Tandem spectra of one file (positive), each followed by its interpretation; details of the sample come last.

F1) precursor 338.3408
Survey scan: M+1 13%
55.0543 ... 22 [C4H7+]
57.0700 ... 29 [C4H9+]
65.0327 ... 12
69.0697 ... 35 [C5H9+]
77.1049 ... 12
81.0697 ... 15 [C6H9+]
83.0854 ... 31 [C6H11+]
95.0852 ... 15 [C7H11+]
97.1012 ... 22 [C7H13+]
219.9540 ... 12
235.1324 ... 14
250.1500 ... 11
303.3081 ... 13
321.3148 ... 18 [C22H41O+ (NH3 lost)]
338.3406 ... 100 [C22H44NO+ (precursor)]
Result: Ion formula C22H44NO+; adduct and structure open. Estimated probability 1.00. RT 369 s. Energy setting: 40.

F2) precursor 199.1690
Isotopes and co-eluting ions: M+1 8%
55.0544 ... 11 [C4H7+]
57.0700 ... 8 [C4H9+]
67.0540 ... 4
69.0334 ... 5 [C4H5O+]
69.0698 ... 100 [C5H9+]
71.0491 ... 8 [C4H7O+]
74.0964 ... 6
83.0853 ... 7 [C6H11+]
99.0438 ... 6 [C5H7O2+]
111.0443 ... 3
111.1166 ... 82 [C8H15+ (C4H8O2 lost)]
115.9545 ... 3
116.9620 ... 17
133.9646 ... 4
134.9719 ... 11
158.1535 ... 9
181.1583 ... 5 [C12H21O+ (H2O lost)]
199.1688 ... 6 [C12H23O2+ (precursor)]
Result: Ion formula C12H23O2+; adduct and structure open. Possibly formed in the source. Estimated probability 1.00. RT 373 s. Energy setting: 40.

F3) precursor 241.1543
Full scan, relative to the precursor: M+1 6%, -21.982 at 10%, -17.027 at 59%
58.0652 ... 7 [C3H8N+]
70.0650 ... 1 [C4H8N+]
84.0441 ... 1 [C4H6NO+]
84.0806 ... 5 [C5H10N+]
98.0963 ... 1 [C6H12N+]
125.1072 ... 6 [C7H13N2+]
126.0910 ... 1 [C7H12NO+]
128.1066 ... 3 [C7H14NO+]
130.0491 ... 1 [C5H8NO3+]
144.1018 ... 1 [C7H14NO2+ (C5H7NO lost)]
168.1019 ... 1 [C9H14NO2+ (C3H7NO lost)]
171.1126 ... 7 [C8H15N2O2+ (C4H6O lost)]
177.0309 ... 1
196.0968 ... 4 [C10H14NO3+ (C2H7N lost)]
227.9677 ... 2
241.1543 ... 100 [C12H21N2O3+ (precursor)]
Result: Ion formula probably C12H21N2O3+. Estimated probability 0.78. RT 374 s. Energy setting: 40.

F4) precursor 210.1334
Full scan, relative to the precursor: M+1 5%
57.0336 ... 4
69.0336 ... 1
70.0650 ... 17 [C4H8N+]
81.0546 ... 1
88.0756 ... 38 [C4H10NO+]
100.0751 ... 1
106.0861 ... 100 [C4H12NO2+]
118.0860 ... 21 [C5H12NO2+ (C3H8O3 lost)]
123.0106 ... 2
139.1227 ... 2
144.1018 ... 1
149.0227 ... 2
158.0313 ... 1
174.1124 ... 2
182.1175 ... 3
192.1050 ... 1
192.1224 ... 6 [C8H18NO4+ (H2O lost)]
210.1332 ... 92 [C8H20NO5+ (precursor)]
Result: Ion formula C8H20NO5+; adduct and structure open. Class: Organonitrogen compounds. Estimated probability 1.00. RT 373 s. Energy setting: 40.

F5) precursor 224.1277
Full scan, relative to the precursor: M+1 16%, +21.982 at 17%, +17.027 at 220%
58.0653 ... 7 [C3H8N+]
58.0680 ... 1
60.0808 ... 4 [C3H10N+]
77.0385 ... 2 [C6H5+]
79.0541 ... 12 [C6H7+]
91.0540 ... 8 [C7H7+]
93.0697 ... 47 [C7H9+]
95.0488 ... 3 [C6H7O+]
98.0595 ... 2
103.0544 ... 3 [C8H7+]
119.0489 ... 5 [C8H7O+]
121.0645 ... 17 [C8H9O+]
149.0232 ... 4
150.0269 ... 8
165.0544 ... 33 [C9H9O3+ (C3H9N lost)]
178.0574 ... 4
224.1276 ... 100 [C12H18NO3+ (precursor)]
Result: Ion formula C12H18NO3+; adduct and structure open. Estimated probability 1.00. RT 366 s. Energy setting: 40.
Chance of each structure for C12H18NO3 [M]+: tyrosine betaine, C[N+](C)(C)C(Cc1ccc(O)cc1)C(=O)O: 0.10 | C[N+](C)(C)CC(OC(=O)O)c1ccccc1 (in silico): 0.05 | other: 0.85

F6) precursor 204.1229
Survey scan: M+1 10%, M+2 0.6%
60.0809 ... 10 [C3H10N+]
85.0283 ... 100 [C4H5O2+]
144.1017 ... 3
145.0493 ... 11 [C6H9O4+ (C3H9N lost)]
204.1230 ... 46 [C9H18NO4+ (precursor)]
Result: Ion formula C9H18NO4+; adduct and structure open. Class: Carboxylic acids and derivatives. Estimated probability 1.00. RT 373 s. Energy setting: 40.

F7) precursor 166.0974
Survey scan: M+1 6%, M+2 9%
59.0494 ... 2
73.0647 ... 6 [C4H9O+ (C4H3N3 lost)]
74.0598 ... 4
80.0497 ... 1
83.0602 ... 3
84.0444 ... 3
87.0440 ... 2
103.0537 ... 2
118.0861 ... 2
120.0807 ... 17
121.0759 ... 1
123.0788 ... 4
123.0910 ... 2
124.0868 ... 100 [C6H10N3+ (C2H2O lost)]
125.0362 ... 3
125.0708 ... 7 [C6H9N2O+ (C2H3N lost)]
148.0973 ... 1
149.0220 ... 1
149.0458 ... 2
149.0707 ... 8 [C8H9N2O+ (NH3 lost)]
155.9291 ... 1
166.0971 ... 36 [C8H12N3O+ (precursor)]
Result: Ion C8H12N3O+, likely [M+H]+ of C8H11N3O; structure open. Estimated probability 0.84. RT 369 s. Energy setting: 40.

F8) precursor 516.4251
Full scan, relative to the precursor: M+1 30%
57.0699 ... 71 [C4H9+]
81.0695 ... 9 [C6H9+]
95.0854 ... 13 [C7H11+]
127.1118 ... 17 [C8H15O+]
134.0406 ... 8
304.2741 ... 8
327.2526 ... 59 [C19H35O4+]
355.2833 ... 100 [C21H39O4+]
Result: Ion formula C29H58NO6+; adduct and structure open. Class: Glycerolipids. Estimated probability 1.00. RT 368 s. Energy setting: 40.

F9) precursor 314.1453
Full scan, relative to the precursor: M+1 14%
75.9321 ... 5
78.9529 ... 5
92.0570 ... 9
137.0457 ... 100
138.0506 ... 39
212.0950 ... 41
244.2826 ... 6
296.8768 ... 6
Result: Unassigned. RT 372 s. Energy setting: 40.

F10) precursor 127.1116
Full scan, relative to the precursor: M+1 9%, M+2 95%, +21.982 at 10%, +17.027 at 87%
55.0547 ... 13 [C4H7+ (C4H8O lost)]
67.0544 ... 12 [C5H7+ (C3H8O lost)]
69.0696 ... 14 [C5H9+ (C3H6O lost)]
73.0647 ... 14 [C4H9O+ (C4H6 lost)]
79.0542 ... 18 [C6H7+ (C2H8O lost)]
81.0697 ... 100 [C6H9+ (C2H6O lost)]
109.0646 ... 71
109.1012 ... 33 [C8H13+ (H2O lost)]
127.1114 ... 20 [C8H15O+ (precursor)]
Result: Ion formula C8H15O+; adduct and structure open. Estimated probability 1.00. Possibly an in-source product of F8. RT 371 s. Energy setting: 40.

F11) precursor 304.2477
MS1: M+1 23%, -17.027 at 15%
55.0544 ... 10 [C4H7+]
69.0698 ... 78 [C5H9+]
86.0602 ... 7
91.0542 ... 13 [C7H7+]
104.0706 ... 23
107.1220 ... 7
111.1167 ... 100 [C8H15+]
199.1691 ... 23 [C12H23O2+]
200.1727 ... 7
212.2379 ... 7 [C14H30N+ (C2H4O4 lost)]
215.1280 ... 24
Result: Ion formula C16H34NO4+; adduct and structure open. Estimated probability 0.99. RT 370 s. Energy setting: 40.

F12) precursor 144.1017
55.0544 ... 11 [C4H7+ (C3H7NO2 lost)]
58.0650 ... 8 [C3H8N+ (C4H6O2 lost)]
62.0600 ... 28 [C2H8NO+ (C5H6O lost)]
83.0857 ... 8 [C6H11+ (CH3NO2 lost)]
84.0806 ... 26 [C5H10N+ (C2H4O2 lost)]
85.0284 ... 12 [C4H5O2+ (C3H9N lost)]
98.0600 ... 18 [C5H8NO+ (C2H6O lost)]
129.0784 ... 18
144.1017 ... 100 [C7H14NO2+ (precursor)]
Result: Ion formula C7H14NO2+; adduct and structure open. Estimated probability 0.94. RT 371 s. Energy setting: 40.

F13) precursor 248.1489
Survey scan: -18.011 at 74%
60.0809 ... 6 [C3H10N+]
85.0283 ... 100 [C4H5O2+]
96.1199 ... 3
103.0386 ... 11 [C4H7O3+]
106.0860 ... 13 [C4H12NO2+]
124.0867 ... 23
125.0904 ... 22
144.1021 ... 4 [C7H14NO2+]
169.1280 ... 3
189.0756 ... 7 [C8H13O5+ (C3H9N lost)]
225.0415 ... 18
248.1482 ... 72 [C11H22NO5+ (precursor)]
Result: Lipid: CAR 4:0;O (C11H21NO5, [M+H]+). The places of the oxygens and of any double bond are not determined. RT 367 s. Energy setting: 40.

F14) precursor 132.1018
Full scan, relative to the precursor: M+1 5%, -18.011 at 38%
68.0255 ... 3
71.9221 ... 3
86.0963 ... 100 [C5H12N+ (CH2O2 lost)]
88.0751 ... 3
114.0908 ... 6 [C6H12NO+ (H2O lost)]
132.1018 ... 38 [C6H14NO2+ (precursor)]
Result: Ion C6H14NO2+, likely [M+H]+ of C6H13NO2; structure open. Class: Carboxylic acids and derivatives. Estimated probability 0.78. RT 367 s. Energy setting: 40.
Chance of each structure for C6H13NO2 [M+H]+: Isoleucine, CCC(C)C(N)C(=O)O: 0.30 | other: 0.70

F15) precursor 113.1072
58.0652 ... 4 [C3H8N+ (C3H5N lost)]
67.0543 ... 8 [C5H7+ (CH6N2 lost)]
70.0651 ... 76 [C4H8N+ (C2H5N lost)]
79.0541 ... 6
95.0491 ... 6
95.0601 ... 4
95.0854 ... 6
96.0806 ... 100 [C6H10N+ (NH3 lost)]
113.1071 ... 67 [C6H13N2+ (precursor)]
Result: Ion formula C6H13N2+; adduct and structure open. Estimated probability 1.00. RT 366 s. Energy setting: 40.

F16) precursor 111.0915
55.0178 ... 4
55.0543 ... 15 [C4H7+ (C2H4N2 lost)]
57.0701 ... 3 [C4H9+ (C2H2N2 lost)]
69.0698 ... 38 [C5H9+ (CH2N2 lost)]
70.0650 ... 11 [C4H8N+ (C2H3N lost)]
82.0525 ... 5
83.0602 ... 14 [C4H7N2+ (C2H4 lost)]
88.0040 ... 3
91.0543 ... 3
93.0697 ... 6
111.0914 ... 100 [C6H11N2+ (precursor)]
Result: Ion formula C6H11N2+; adduct and structure open. Estimated probability 1.00. RT 374 s. Energy setting: 40.

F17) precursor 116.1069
55.0544 ... 19 [C4H7+ (C2H7NO lost)]
56.0495 ... 32 [C3H6N+ (C3H8O lost)]
59.9903 ... 8
65.0532 ... 8
70.0651 ... 65 [C4H8N+ (C2H6O lost)]
72.0806 ... 63 [C4H10N+ (C2H4O lost)]
73.0649 ... 10 [C4H9O+ (C2H5N lost)]
74.0963 ... 58 [C4H12N+ (C2H2O lost)]
74.9273 ... 37
74.9375 ... 14
81.0693 ... 12 [C6H9+ (H2O + NH3 lost)]
84.0442 ... 53
88.0212 ... 14
98.0597 ... 14
98.0962 ... 100 [C6H12N+ (H2O lost)]
99.8666 ... 8
116.1069 ... 87 [C6H14NO+ (precursor)]
Result: Ion formula C6H14NO+; adduct and structure open. Estimated probability 1.00. RT 373 s. Energy setting: 40.

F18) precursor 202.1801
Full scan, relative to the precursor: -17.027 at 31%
57.0699 ... 3 [C4H9+]
62.0600 ... 15 [C2H8NO+]
70.0650 ... 2 [C4H8N+]
72.0522 ... 4
85.0648 ... 4 [C5H9O+]
102.0629 ... 5
102.0911 ... 56 [C5H12NO+]
105.1024 ... 2
120.0735 ... 6
123.1168 ... 4 [C9H15+ (C2H9NO2 lost)]
124.9995 ... 2
129.9640 ... 2
146.8177 ... 2
159.0176 ... 3
167.1061 ... 4
184.0964 ... 4
202.1797 ... 100 [C11H24NO2+ (precursor)]
Result: Ion formula C11H24NO2+; adduct and structure open. Estimated probability 0.99. RT 370 s. Energy setting: 40.
Chance of each structure for C11H23NO2 [M+H]+: 4-Hydroxy-1-(2-hydroxyethyl)-2,2,6,6-tetramethylpiperidine, CC1(C)CC(O)CC(C)(C)N1CCO: 0.25 | other: 0.75

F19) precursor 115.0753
69.0699 ... 100 [C5H9+ (CH2O2 lost)]
70.0730 ... 18
72.0807 ... 25
73.0648 ... 14 [C4H9O+ (C2H2O lost)]
80.0576 ... 34
97.0646 ... 47 [C6H9O+ (H2O lost)]
97.0840 ... 29
98.0682 ... 13
Result: Ion C6H11O2+, likely [M+H]+ of C6H10O2; structure open. Class: Lactones. Estimated probability 1.00. RT 367 s. Energy setting: 40.
Chance of each structure for C6H10O2 [M+H]+: Caprolactone, O=C1CCCCCO1: 0.26 | Hexane-2,5-dione, CC(=O)CCC(C)=O: 0.04 | Gamma-Caprolactone, CCC1CCC(=O)O1: 0.04 | 3,4-hexanedione, CCC(=O)C(=O)CC: 0.04 | other: 0.62

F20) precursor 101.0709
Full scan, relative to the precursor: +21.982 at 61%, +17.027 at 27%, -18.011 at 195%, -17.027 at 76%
55.0542 ... 9
59.0605 ... 100 [C2H7N2+ (C2H2O lost)]
62.0548 ... 4
71.0490 ... 7
83.0488 ... 11
92.9624 ... 4
101.0712 ... 9 [C4H9N2O+ (precursor)]
Result: Ion C4H9N2O+, likely [M+H]+ of C4H8N2O; structure open. Estimated probability 0.96. RT 373 s. Energy setting: 40.

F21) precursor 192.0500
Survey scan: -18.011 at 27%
57.0336 ... 11 [C3H5O+]
83.0123 ... 8 [C4H3O2+]
84.0444 ... 27 [C4H6NO+]
85.0282 ... 77 [C4H5O2+]
86.0877 ... 9
94.9309 ... 8
99.9115 ... 8
101.0229 ... 21 [C4H5O3+ (C2H5NO3 lost)]
112.0392 ... 11 [C5H6NO2+ (CH4O4 lost)]
119.0490 ... 22
128.0338 ... 11 [C5H6NO3+ (CH2O2 + H2O lost)]
130.0498 ... 31 [C5H8NO3+ (CH2O3 lost)]
146.0445 ... 51 [C5H8NO4+ (CH2O2 lost)]
146.0593 ... 17
146.0800 ... 11
156.0290 ... 34 [C6H6NO4+ (2 H2O lost)]
174.0395 ... 100 [C6H8NO5+ (H2O lost)]
192.0497 ... 57 [C6H10NO6+ (precursor)]
Result: Ion formula C6H10NO6+; adduct and structure open. Estimated probability 1.00. RT 375 s. Energy setting: 40.

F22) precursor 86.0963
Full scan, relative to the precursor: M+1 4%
69.0334 ... 26
69.0697 ... 27 [C5H9+ (NH3 lost)]
86.0962 ... 100 [C5H12N+ (precursor)]
Result: Ion formula C5H12N+; adduct and structure open. Estimated probability 0.97. RT 366 s. Energy setting: 40.

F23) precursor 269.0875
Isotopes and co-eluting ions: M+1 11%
124.1469 ... 3
137.0457 ... 100 [C5H5N4O+]
138.0500 ... 87
229.2838 ... 10
Result: Ion formula C10H13N4O5+; adduct and structure open. Estimated probability 1.00. RT 369 s. Energy setting: 40.
Chance of each structure for C10H12N4O5 [M+H]+: Inosine, O=c1nc[nH]c2c1ncn2C1OC(CO)C(O)C1O: 0.30 | other: 0.70

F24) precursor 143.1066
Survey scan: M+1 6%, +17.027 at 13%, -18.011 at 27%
55.0544 ... 32 [C4H7+ (C4H8O2 lost)]
59.0493 ... 37 [C3H7O+ (C5H8O lost)]
69.0695 ... 13 [C5H9+ (C3H6O2 lost)]
71.0492 ... 23 [C4H7O+ (C4H8O lost)]
73.0648 ... 11 [C4H9O+ (C4H6O lost)]
83.0855 ... 35 [C6H11+ (C2H4O2 lost)]
84.9098 ... 10
85.0648 ... 15 [C5H9O+ (C3H6O lost)]
97.1011 ... 100 [C7H13+ (CH2O2 lost)]
125.0956 ... 16 [C8H13O+ (H2O lost)]
143.1065 ... 34 [C8H15O2+ (precursor)]
Result: Ion C8H15O2+, likely [M+H]+ of C8H14O2; structure open. Estimated probability 0.73. RT 371 s. Energy setting: 40.

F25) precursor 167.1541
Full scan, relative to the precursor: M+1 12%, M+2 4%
70.0650 ... 1 [C4H8N+ (C6H11N lost)]
81.0696 ... 1 [C6H9+ (C4H10N2 lost)]
93.0698 ... 1 [C7H9+ (C3H10N2 lost)]
98.0963 ... 1 [C6H12N+ (C4H7N lost)]
107.0853 ... 2 [C8H11+ (C2H8N2 lost)]
109.0649 ... 1
111.0915 ... 1 [C6H11N2+ (C4H8 lost)]
121.0841 ... 1
121.1020 ... 1 [C9H13+ (CH6N2 lost)]
123.0923 ... 1 [C7H11N2+ (C3H8 lost)]
124.0874 ... 2
125.0703 ... 2
125.0901 ... 2
126.1275 ... 1 [C8H16N+ (C2H3N lost)]
138.1151 ... 2
139.1230 ... 6 [C8H15N2+ (C2H4 lost)]
149.0231 ... 1
149.0711 ... 1
149.0954 ... 1
150.0544 ... 1
152.1303 ... 1
167.1542 ... 100 [C10H19N2+ (precursor)]
Result: Ion formula C10H19N2+; adduct and structure open. Estimated probability 0.97. RT 368 s. Energy setting: 40.

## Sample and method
MS platform: Thermo Q Exactive HF-X Orbitrap
Method: data-dependent MS/MS, positive mode
Run type: pooled QC
Run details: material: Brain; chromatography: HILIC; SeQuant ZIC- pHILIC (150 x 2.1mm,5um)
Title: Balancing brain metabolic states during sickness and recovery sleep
